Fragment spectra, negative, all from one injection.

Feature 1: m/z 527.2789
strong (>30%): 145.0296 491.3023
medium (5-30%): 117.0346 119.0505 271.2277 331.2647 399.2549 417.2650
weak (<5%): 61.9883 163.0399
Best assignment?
Ion C28H44ClO7-, likely [M+Cl]- of C28H44O7; structure open. Likely class: Cinnamic acids and derivatives. Confidence 0.99. Energy setting: 27.5.
Chance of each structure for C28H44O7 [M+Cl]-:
O=C(C=Cc1ccc(O)cc1)OCCCCCCCCCCCCCCCC(=O)OCC(O)CO (in silico), p=0.15
other, p=0.85
Fragment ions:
117.0346 C8H5O-
119.0505 C8H7O-
145.0296 C9H5O2-
163.0399 C9H7O3-
271.2277 C16H31O3-
331.2647 C22H35O2-
399.2549 C25H35O4-
417.2650 C25H37O5-
491.3023 C28H43O7-

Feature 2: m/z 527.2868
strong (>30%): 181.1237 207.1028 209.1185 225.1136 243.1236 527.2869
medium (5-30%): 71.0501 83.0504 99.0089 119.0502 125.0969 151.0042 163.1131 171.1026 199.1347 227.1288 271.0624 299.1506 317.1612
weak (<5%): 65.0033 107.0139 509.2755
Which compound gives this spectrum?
Ion C27H43O10-, likely [M-H]- of C27H44O10; structure open. Confidence 0.97. Energy setting: 27.5.
Fragment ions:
65.0033 C4HO-
71.0501 C4H7O-
83.0504 C5H7O-
99.0089 C4H3O3-
119.0502 C8H7O-
125.0969 C8H13O-
163.1131 C11H15O-
171.1026 C9H15O3-
181.1237 C11H17O2-
199.1347 C11H19O3-
207.1028 C12H15O3-
209.1185 C12H17O3-
225.1136 C12H17O4-
227.1288 C12H19O4-
243.1236 C12H19O5-
271.0624 C15H11O5-
299.1506 C15H23O6-
317.1612 C15H25O7-
509.2755 C27H41O9-
527.2869 precursor

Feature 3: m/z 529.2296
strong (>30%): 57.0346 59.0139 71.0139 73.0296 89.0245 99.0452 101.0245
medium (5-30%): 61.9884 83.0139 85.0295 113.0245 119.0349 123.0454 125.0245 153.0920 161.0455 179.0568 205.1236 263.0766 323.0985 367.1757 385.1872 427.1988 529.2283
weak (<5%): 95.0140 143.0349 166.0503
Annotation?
Ion formula C25H37O12-; adduct and structure open. Confidence 1.00. Energy setting: 27.5.
Fragment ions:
57.0346 C3H5O-
59.0139 C2H3O2-
71.0139 C3H3O2-
73.0296 C3H5O2-
83.0139 C4H3O2-
85.0295 C4H5O2-
89.0245 C3H5O3-
95.0140 C5H3O2-
99.0452 C5H7O2-
101.0245 C4H5O3-
113.0245 C5H5O3-
119.0349 C4H7O4-
123.0454 C7H7O2-
125.0245 C6H5O3-
143.0349 C6H7O4-
153.0920 C9H13O2-
161.0455 C6H9O5-
179.0568 C6H11O6-
205.1236 C13H17O2-
263.0766 C10H15O8-
323.0985 C12H19O10-
367.1757 C19H27O7-
385.1872 C19H29O8-
427.1988 C21H31O9-
529.2283 precursor

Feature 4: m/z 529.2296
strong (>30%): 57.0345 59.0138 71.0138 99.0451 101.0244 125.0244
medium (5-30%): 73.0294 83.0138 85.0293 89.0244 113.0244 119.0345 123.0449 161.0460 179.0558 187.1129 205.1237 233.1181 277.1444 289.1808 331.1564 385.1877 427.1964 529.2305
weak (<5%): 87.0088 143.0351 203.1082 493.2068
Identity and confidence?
Ion formula C25H37O12-; adduct and structure open. Confidence 1.00. Energy setting: 27.5.
Fragment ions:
57.0345 C3H5O-
59.0138 C2H3O2-
71.0138 C3H3O2-
73.0294 C3H5O2-
83.0138 C4H3O2-
85.0293 C4H5O2-
87.0088 C3H3O3-
89.0244 C3H5O3-
99.0451 C5H7O2-
101.0244 C4H5O3-
113.0244 C5H5O3-
119.0345 C4H7O4-
123.0449 C7H7O2-
125.0244 C6H5O3-
143.0351 C6H7O4-
161.0460 C6H9O5-
179.0558 C6H11O6-
187.1129 C13H15O-
203.1082 C13H15O2-
205.1237 C13H17O2-
233.1181 C14H17O3-
277.1444 C16H21O4-
289.1808 C18H25O3-
331.1564 C19H23O5-
385.1877 C19H29O8-
427.1964 C21H31O9-
493.2068 C25H33O10-
529.2305 precursor

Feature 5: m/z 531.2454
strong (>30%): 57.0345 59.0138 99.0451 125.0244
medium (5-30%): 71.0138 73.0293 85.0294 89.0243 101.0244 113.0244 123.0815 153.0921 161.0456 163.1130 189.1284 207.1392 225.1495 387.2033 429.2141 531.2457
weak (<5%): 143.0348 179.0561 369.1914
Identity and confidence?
Ion C25H39O12-, likely [M-H]- of C25H40O12; structure open. Confidence 0.99. Energy setting: 27.5.
Fragment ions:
57.0345 C3H5O-
59.0138 C2H3O2-
71.0138 C3H3O2-
73.0293 C3H5O2-
85.0294 C4H5O2-
89.0243 C3H5O3-
99.0451 C5H7O2-
101.0244 C4H5O3-
113.0244 C5H5O3-
123.0815 C8H11O-
125.0244 C6H5O3-
143.0348 C6H7O4-
153.0921 C9H13O2-
161.0456 C6H9O5-
163.1130 C11H15O-
179.0561 C6H11O6-
189.1284 C13H17O-
207.1392 C13H19O2-
225.1495 C13H21O3-
369.1914 C19H29O7-
387.2033 C19H31O8-
429.2141 C21H33O9-
531.2457 precursor

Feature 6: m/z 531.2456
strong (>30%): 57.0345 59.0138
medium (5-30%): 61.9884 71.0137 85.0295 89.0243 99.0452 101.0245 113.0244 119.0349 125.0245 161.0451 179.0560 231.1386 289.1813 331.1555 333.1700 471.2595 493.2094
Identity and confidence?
Ion C25H39O12-, likely [M-H]- of C25H40O12; structure open. Likely class: Saccharolipids. Confidence 0.93. Energy setting: 27.5.
Fragment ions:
57.0345 C3H5O-
59.0138 C2H3O2-
71.0137 C3H3O2-
85.0295 C4H5O2-
89.0243 C3H5O3-
99.0452 C5H7O2-
101.0245 C4H5O3-
113.0244 C5H5O3-
119.0349 C4H7O4-
125.0245 C6H5O3-
161.0451 C6H9O5-
179.0560 C6H11O6-
231.1386 C15H19O2-
289.1813 C18H25O3-
333.1700 C19H25O5-

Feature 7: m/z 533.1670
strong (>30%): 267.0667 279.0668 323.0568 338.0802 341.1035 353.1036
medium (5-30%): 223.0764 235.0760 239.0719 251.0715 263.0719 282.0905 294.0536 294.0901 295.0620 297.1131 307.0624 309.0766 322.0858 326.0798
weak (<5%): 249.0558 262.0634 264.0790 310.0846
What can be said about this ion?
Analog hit: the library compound | COc1cc(C2Oc3c(OC)cc(C=CC(=O)OC4CC(O)(C(=O)O)CC(O)C4O)cc3C2CO)ccc1O | [M-H]- | delta -12.0000 | -C. That gives C26H30O12 ([M-H]-). The formula is firmer than the structure. Energy setting: 27.5.
Fragment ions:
223.0764 C15H11O2-
235.0760 C16H11O2-
239.0719 C15H11O3-
249.0558 C16H9O3-
251.0715 C16H11O3-
263.0719 C17H11O3-
267.0667 C16H11O4-
279.0668 C17H11O4-
282.0905 C17H14O4-•
294.0536 C17H10O5-•
294.0901 C18H14O4-•
295.0620 C17H11O5-
297.1131 C18H17O4-
307.0624 C18H11O5-
309.0766 C18H13O5-
322.0858 C19H14O5-•
323.0568 C18H11O6-
326.0798 C18H14O6-•
338.0802 C19H14O6-•
341.1035 C19H17O6-
353.1036 C20H17O6-

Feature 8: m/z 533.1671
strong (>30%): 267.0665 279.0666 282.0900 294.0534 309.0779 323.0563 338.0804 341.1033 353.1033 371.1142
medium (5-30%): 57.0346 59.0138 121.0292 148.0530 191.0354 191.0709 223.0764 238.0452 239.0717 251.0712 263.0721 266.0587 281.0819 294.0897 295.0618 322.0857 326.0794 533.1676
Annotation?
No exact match. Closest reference: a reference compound, COc1cc(C2Oc3c(OC)cc(C=CC(=O)OC4CC(O)(C(=O)O)CC(O)C4O)cc3C2CO)ccc1O ([M-H]- 545.1664), shifted by -12.0000 (-C). That gives C26H30O12 ([M-H]-). The scaffold is a hypothesis. Energy setting: 27.5.
Fragment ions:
121.0292 C7H5O2-
148.0530 C9H8O2-•
191.0354 C10H7O4-
223.0764 C15H11O2-
239.0717 C15H11O3-
251.0712 C16H11O3-
263.0721 C17H11O3-
267.0665 C16H11O4-
279.0666 C17H11O4-
282.0900 C17H14O4-•
294.0534 C17H10O5-•
294.0897 C18H14O4-•
295.0618 C17H11O5-
309.0779 C18H13O5-
323.0563 C18H11O6-
326.0794 C18H14O6-•
338.0804 C19H14O6-•
341.1033 C19H17O6-
353.1033 C20H17O6-
371.1142 C20H19O7-
533.1676 precursor

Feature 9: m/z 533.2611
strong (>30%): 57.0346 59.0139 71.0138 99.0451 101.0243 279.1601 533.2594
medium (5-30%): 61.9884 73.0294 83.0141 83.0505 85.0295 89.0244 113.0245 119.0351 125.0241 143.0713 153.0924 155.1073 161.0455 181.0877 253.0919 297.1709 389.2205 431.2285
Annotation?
Ion formula C25H41O12-; adduct and structure open. Confidence 1.00. Energy setting: 27.5.
Fragment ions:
57.0346 C3H5O-
59.0139 C2H3O2-
71.0138 C3H3O2-
73.0294 C3H5O2-
83.0141 C4H3O2-
83.0505 C5H7O-
85.0295 C4H5O2-
89.0244 C3H5O3-
99.0451 C5H7O2-
101.0243 C4H5O3-
113.0245 C5H5O3-
119.0351 C4H7O4-
125.0241 C6H5O3-
143.0713 C7H11O3-
153.0924 C9H13O2-
155.1073 C9H15O2-
161.0455 C6H9O5-
181.0877 C10H13O3-
279.1601 C16H23O4-
297.1709 C16H25O5-
431.2285 C21H35O9-
533.2594 precursor

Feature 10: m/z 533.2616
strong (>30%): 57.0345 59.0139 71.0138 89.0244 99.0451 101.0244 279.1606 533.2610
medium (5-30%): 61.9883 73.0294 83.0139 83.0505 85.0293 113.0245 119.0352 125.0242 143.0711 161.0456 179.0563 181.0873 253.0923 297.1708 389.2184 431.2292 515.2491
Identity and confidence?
Ion C25H41O12-, likely [M-H]- of C25H42O12; structure open. Confidence 0.96. Energy setting: 27.5.
Fragment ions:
57.0345 C3H5O-
59.0139 C2H3O2-
71.0138 C3H3O2-
73.0294 C3H5O2-
83.0139 C4H3O2-
83.0505 C5H7O-
85.0293 C4H5O2-
89.0244 C3H5O3-
99.0451 C5H7O2-
101.0244 C4H5O3-
113.0245 C5H5O3-
119.0352 C4H7O4-
125.0242 C6H5O3-
143.0711 C7H11O3-
161.0456 C6H9O5-
179.0563 C6H11O6-
181.0873 C10H13O3-
253.0923 C9H17O8-
279.1606 C16H23O4-
297.1708 C16H25O5-
389.2184 C19H33O8-
431.2292 C21H35O9-
515.2491 C25H39O11-
533.2610 precursor

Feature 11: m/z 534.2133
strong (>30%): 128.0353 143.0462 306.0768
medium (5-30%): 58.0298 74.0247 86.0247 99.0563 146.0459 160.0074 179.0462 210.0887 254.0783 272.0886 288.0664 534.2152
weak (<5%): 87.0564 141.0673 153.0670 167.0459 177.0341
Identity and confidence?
Ion C22H36N3O10S-, likely [M-H]- of C22H37N3O10S; structure open. Confidence 0.96. Energy setting: 27.5.
Fragment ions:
58.0298 C2H4NO-
74.0247 C2H4NO2-
86.0247 C3H4NO2-
87.0564 C3H7N2O-
99.0563 C4H7N2O-
128.0353 C5H6NO3-
141.0673 C6H9N2O2-
143.0462 C5H7N2O3-
146.0459 C5H8NO4-
153.0670 C7H9N2O2-
160.0074 C5H6NO3S-
167.0459 C7H7N2O3-
179.0462 C8H7N2O3-
210.0887 C9H12N3O3-
254.0783 C10H12N3O5-
272.0886 C10H14N3O6-
306.0768 C10H16N3O6S-
534.2152 precursor

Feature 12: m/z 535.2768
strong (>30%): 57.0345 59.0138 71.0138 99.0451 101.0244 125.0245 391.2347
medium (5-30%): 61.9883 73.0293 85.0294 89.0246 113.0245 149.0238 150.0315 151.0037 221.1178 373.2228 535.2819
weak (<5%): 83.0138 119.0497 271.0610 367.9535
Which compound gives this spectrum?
Ion formula C25H43O12-; adduct and structure open. Confidence 0.98. Energy setting: 27.5.
Fragment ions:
57.0345 C3H5O-
59.0138 C2H3O2-
71.0138 C3H3O2-
73.0293 C3H5O2-
83.0138 C4H3O2-
85.0294 C4H5O2-
89.0246 C3H5O3-
99.0451 C5H7O2-
101.0244 C4H5O3-
113.0245 C5H5O3-
119.0497 C8H7O-
125.0245 C6H5O3-
149.0238 C8H5O3-
221.1178 C13H17O3-
271.0610 C15H11O5-
373.2228 C19H33O7-
391.2347 C19H35O8-
535.2819 precursor

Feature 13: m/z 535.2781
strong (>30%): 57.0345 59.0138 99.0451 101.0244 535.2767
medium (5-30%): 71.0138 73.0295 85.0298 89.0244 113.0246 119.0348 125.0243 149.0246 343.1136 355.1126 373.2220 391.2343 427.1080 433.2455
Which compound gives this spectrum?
Ion C25H43O12-, likely [M-H]- of C25H44O12; structure open. Confidence 0.97. Energy setting: 27.5.
Fragment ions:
57.0345 C3H5O-
59.0138 C2H3O2-
71.0138 C3H3O2-
73.0295 C3H5O2-
85.0298 C4H5O2-
89.0244 C3H5O3-
99.0451 C5H7O2-
101.0244 C4H5O3-
113.0246 C5H5O3-
119.0348 C4H7O4-
125.0243 C6H5O3-
149.0246 C8H5O3-
373.2220 C19H33O7-
391.2343 C19H35O8-
433.2455 C21H37O9-
535.2767 precursor

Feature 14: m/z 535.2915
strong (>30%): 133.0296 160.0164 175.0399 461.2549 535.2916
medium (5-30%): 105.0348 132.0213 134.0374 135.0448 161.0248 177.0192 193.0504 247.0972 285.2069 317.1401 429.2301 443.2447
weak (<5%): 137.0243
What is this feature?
Ion formula C29H43O9-; adduct and structure open. Confidence 1.00. Energy setting: 27.5.
Fragment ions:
105.0348 C7H5O-
133.0296 C8H5O2-
134.0374 C8H6O2-•
135.0448 C8H7O2-
137.0243 C7H5O3-
161.0248 C9H5O3-
175.0399 C10H7O3-
177.0192 C9H5O4-
193.0504 C10H9O4-
247.0972 C14H15O4-
285.2069 C16H29O4-
317.1401 C18H21O5-
429.2301 C25H33O6-
443.2447 C26H35O6-
461.2549 C26H37O7-
535.2916 precursor

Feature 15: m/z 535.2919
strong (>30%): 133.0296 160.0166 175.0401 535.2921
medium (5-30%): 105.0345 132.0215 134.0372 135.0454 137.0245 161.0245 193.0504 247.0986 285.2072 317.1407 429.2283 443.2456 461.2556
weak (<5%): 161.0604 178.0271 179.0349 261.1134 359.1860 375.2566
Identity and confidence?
Ion formula C29H43O9-; adduct and structure open. Confidence 1.00. Energy setting: 27.5.
Fragment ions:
105.0345 C7H5O-
133.0296 C8H5O2-
134.0372 C8H6O2-•
135.0454 C8H7O2-
137.0245 C7H5O3-
161.0245 C9H5O3-
161.0604 C10H9O2-
175.0401 C10H7O3-
179.0349 C9H7O4-
193.0504 C10H9O4-
247.0986 C14H15O4-
261.1134 C15H17O4-
285.2072 C16H29O4-
317.1407 C18H21O5-
359.1860 C21H27O5-
429.2283 C25H33O6-
443.2456 C26H35O6-
461.2556 C26H37O7-
535.2921 precursor

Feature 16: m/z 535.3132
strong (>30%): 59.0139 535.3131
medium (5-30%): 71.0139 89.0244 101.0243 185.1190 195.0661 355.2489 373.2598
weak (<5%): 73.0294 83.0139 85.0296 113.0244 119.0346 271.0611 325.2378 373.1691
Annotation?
Ion C26H47O11-, likely [M-H]- of C26H48O11; structure open. Confidence 0.94. Energy setting: 27.5.
Fragment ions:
59.0139 C2H3O2-
71.0139 C3H3O2-
73.0294 C3H5O2-
83.0139 C4H3O2-
85.0296 C4H5O2-
89.0244 C3H5O3-
101.0243 C4H5O3-
113.0244 C5H5O3-
119.0346 C4H7O4-
185.1190 C10H17O3-
195.0661 C10H11O4-
271.0611 C15H11O5-
325.2378 C19H33O4-
355.2489 C20H35O5-
373.2598 C20H37O6-
535.3131 precursor

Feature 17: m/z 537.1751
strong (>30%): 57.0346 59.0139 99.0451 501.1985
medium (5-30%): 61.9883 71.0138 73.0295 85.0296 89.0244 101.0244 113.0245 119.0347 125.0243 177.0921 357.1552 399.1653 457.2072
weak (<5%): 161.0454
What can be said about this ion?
Ion C23H34ClO12-, likely [M+Cl]- of C23H34O12; structure open. Confidence 1.00. Energy setting: 27.5.
Fragment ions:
57.0346 C3H5O-
59.0139 C2H3O2-
71.0138 C3H3O2-
73.0295 C3H5O2-
85.0296 C4H5O2-
89.0244 C3H5O3-
99.0451 C5H7O2-
101.0244 C4H5O3-
113.0245 C5H5O3-
119.0347 C4H7O4-
125.0243 C6H5O3-
161.0454 C6H9O5-
177.0921 C11H13O2-
357.1552 C17H25O8-
399.1653 C19H27O9-
457.2072 C22H33O10-
501.1985 C23H33O12-

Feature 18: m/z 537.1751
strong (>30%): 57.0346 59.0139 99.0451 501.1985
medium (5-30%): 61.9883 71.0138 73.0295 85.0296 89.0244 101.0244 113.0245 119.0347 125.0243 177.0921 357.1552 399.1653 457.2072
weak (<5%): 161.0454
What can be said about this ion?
Ion C23H34ClO12-, likely [M+Cl]- of C23H34O12; structure open. Confidence 1.00. Energy setting: 27.5.
Fragment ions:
57.0346 C3H5O-
59.0139 C2H3O2-
71.0138 C3H3O2-
73.0295 C3H5O2-
85.0296 C4H5O2-
89.0244 C3H5O3-
99.0451 C5H7O2-
101.0244 C4H5O3-
113.0245 C5H5O3-
119.0347 C4H7O4-
125.0243 C6H5O3-
161.0454 C6H9O5-
177.0921 C11H13O2-
357.1552 C17H25O8-
399.1653 C19H27O9-
457.2072 C22H33O10-
501.1985 C23H33O12-

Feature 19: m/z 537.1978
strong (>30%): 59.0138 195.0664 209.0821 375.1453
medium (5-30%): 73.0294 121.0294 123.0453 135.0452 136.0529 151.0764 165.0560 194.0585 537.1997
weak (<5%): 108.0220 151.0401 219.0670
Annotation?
Ion C26H33O12-, likely [M-H]- of C26H34O12; structure open. Confidence 0.99. Energy setting: 27.5.
Chance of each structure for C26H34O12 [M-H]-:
olivil 4-O-glucopyranoside, COc1cc(CC2(O)COC(c3ccc(OC4OC(CO)C(O)C(O)C4O)c(OC)c3)C2CO)ccc1O, p=0.06
Olivil 4'-O-glucoside, COc1cc(C2OCC(O)(Cc3ccc(OC4OC(CO)C(O)C(O)C4O)c(OC)c3)C2CO)ccc1O, p=0.05
other, p=0.89
Fragment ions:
59.0138 C2H3O2-
73.0294 C3H5O2-
121.0294 C7H5O2-
123.0453 C7H7O2-
135.0452 C8H7O2-
136.0529 C8H8O2-•
151.0401 C8H7O3-
151.0764 C9H11O2-
165.0560 C9H9O3-
194.0585 C10H10O4-•
195.0664 C10H11O4-
209.0821 C11H13O4-
219.0670 C12H11O4-
375.1453 C20H23O7-
537.1997 precursor

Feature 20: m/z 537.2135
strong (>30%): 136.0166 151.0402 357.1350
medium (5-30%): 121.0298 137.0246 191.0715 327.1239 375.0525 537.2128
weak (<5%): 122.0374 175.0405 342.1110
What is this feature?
Tentative composition C30H33O9-. Confidence 0.60. Energy setting: 27.5.
Fragment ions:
121.0298 C7H5O2-
136.0166 C7H4O3-•
137.0246 C7H5O3-
151.0402 C8H7O3-
175.0405 C10H7O3-
191.0715 C11H11O3-
327.1239 C19H19O5-
357.1350 C20H21O6-
537.2128 precursor

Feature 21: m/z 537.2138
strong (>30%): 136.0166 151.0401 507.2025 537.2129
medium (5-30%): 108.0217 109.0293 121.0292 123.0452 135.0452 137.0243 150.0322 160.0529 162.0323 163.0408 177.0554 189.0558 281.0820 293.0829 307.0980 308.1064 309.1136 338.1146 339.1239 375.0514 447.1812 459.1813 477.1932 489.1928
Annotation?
Ion formula C30H33O9-; adduct and structure open. Confidence 1.00. Energy setting: 27.5.
Fragment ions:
109.0293 C6H5O2-
121.0292 C7H5O2-
123.0452 C7H7O2-
135.0452 C8H7O2-
136.0166 C7H4O3-•
137.0243 C7H5O3-
151.0401 C8H7O3-
163.0408 C9H7O3-
177.0554 C10H9O3-
189.0558 C11H9O3-
281.0820 C17H13O4-
293.0829 C18H13O4-
307.0980 C19H15O4-
308.1064 C19H16O4-•
309.1136 C19H17O4-
339.1239 C20H19O5-
447.1812 C27H27O6-
459.1813 C28H27O6-
477.1932 C28H29O7-
489.1928 C29H29O7-
507.2025 C29H31O8-
537.2129 precursor

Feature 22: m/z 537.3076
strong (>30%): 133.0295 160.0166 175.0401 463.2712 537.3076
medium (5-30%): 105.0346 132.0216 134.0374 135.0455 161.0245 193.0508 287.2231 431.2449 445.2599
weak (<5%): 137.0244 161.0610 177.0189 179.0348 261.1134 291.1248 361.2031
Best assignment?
Ion formula C29H45O9-; adduct and structure open. Confidence 0.97. Energy setting: 27.5.
Fragment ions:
105.0346 C7H5O-
133.0295 C8H5O2-
134.0374 C8H6O2-•
135.0455 C8H7O2-
137.0244 C7H5O3-
161.0245 C9H5O3-
161.0610 C10H9O2-
175.0401 C10H7O3-
177.0189 C9H5O4-
179.0348 C9H7O4-
193.0508 C10H9O4-
261.1134 C15H17O4-
287.2231 C16H31O4-
291.1248 C16H19O5-
361.2031 C21H29O5-
431.2449 C25H35O6-
445.2599 C26H37O6-
463.2712 C26H39O7-
537.3076 precursor

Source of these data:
Organism listed for the study: Cycas revoluta
MS platform: Q Exactive
Data set: Reference metabolome of Cycas revoluta, several tissues, redundant spectra removed
